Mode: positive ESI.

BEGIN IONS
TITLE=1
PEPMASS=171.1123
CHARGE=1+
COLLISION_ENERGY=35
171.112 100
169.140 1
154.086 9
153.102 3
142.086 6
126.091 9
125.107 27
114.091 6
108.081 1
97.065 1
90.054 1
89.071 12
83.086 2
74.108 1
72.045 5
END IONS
Ion formula C8H15N2O2+; adduct and structure open. tR 5 s.
Fragment ions: 72.045 C3H6NO+ (C5H9NO lost) | 83.086 C6H11+ (C2H4N2O2 lost) | 89.071 C3H9N2O+ (C5H6O lost) | 114.091 C6H12NO+ (C2H3NO lost) | 125.107 C7H13N2+ (CH2O2 lost) | 126.091 C7H12NO+ (CH3NO lost) | 142.086 C7H12NO2+ (CH3N lost) | 153.102 C8H13N2O+ (H2O lost) | 154.086 C8H12NO2+ (NH3 lost) | 171.112 C8H15N2O2+ (precursor)
Ranked candidates for C8H14N2O2 [M+H]+: 1,5-diazecane-2,6-dione, O=C1CCCCNC(=O)CCN1 10% | something else 90%

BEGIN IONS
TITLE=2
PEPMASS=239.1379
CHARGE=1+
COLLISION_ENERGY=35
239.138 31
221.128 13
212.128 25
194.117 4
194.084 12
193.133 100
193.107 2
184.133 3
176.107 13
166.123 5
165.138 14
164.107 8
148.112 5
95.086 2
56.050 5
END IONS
Ion formula C12H19N2O3+; adduct and structure open. Class: Carboxylic acids and derivatives. tR 9 s.
Fragment ions: 56.050 C3H6N+ | 148.112 C10H14N+ (C2H5NO3 lost) | 164.107 C10H14NO+ (C2H5NO2 lost) | 165.138 C10H17N2+ (C2H2O3 lost) | 166.123 C10H16NO+ (C2H3NO2 lost) | 176.107 C11H14NO+ (CH5NO2 lost) | 193.133 C11H17N2O+ (CH2O2 lost) | 194.117 C11H16NO2+ (CH3NO lost) | 212.128 C11H18NO3+ (HCN lost) | 221.128 C12H17N2O2+ (H2O lost) | 239.138 C12H19N2O3+ (precursor)

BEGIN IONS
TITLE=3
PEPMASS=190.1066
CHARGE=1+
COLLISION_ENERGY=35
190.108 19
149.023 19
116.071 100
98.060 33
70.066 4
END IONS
Ion formula C8H16NO4+; adduct and structure open. Class: Carboxylic acids and derivatives. tR 18 s.
Fragment ions: 98.060 C5H8NO+ (C3H8O3 lost) | 116.071 C5H10NO2+ (C3H6O2 lost) | 190.108 C8H16NO4+ (precursor)

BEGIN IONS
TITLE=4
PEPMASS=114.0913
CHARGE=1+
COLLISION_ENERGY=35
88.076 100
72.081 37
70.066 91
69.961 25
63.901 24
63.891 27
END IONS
Ion formula C6H12NO+; adduct and structure open. tR 25 s.
Fragment ions: 70.066 C4H8N+ (C2H4O lost) | 72.081 C4H10N+ (C2H2O lost) | 88.076 C4H10NO+ (C2H2 lost)

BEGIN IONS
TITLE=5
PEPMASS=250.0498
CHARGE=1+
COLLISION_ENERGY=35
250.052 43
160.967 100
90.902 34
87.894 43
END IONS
Ion formula C7H17KNO4S+; adduct and structure open. Another ion of the same compound would help confirm this. tR 19 s.
Fragment ions: 160.967 C3H6KO3S+ (C4H11NO lost) | 250.052 C7H17KNO4S+ (precursor)

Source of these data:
Organism: Mus musculus
Instrument: Thermo Q Exactive Orbitrap
Run details: genotype: wild type dam; material: maternal serum; time: embryonic day 15; health: normal pregnancy (euglycemic); treatment: 13C-glucose infusion of dam for 3 hours
Study: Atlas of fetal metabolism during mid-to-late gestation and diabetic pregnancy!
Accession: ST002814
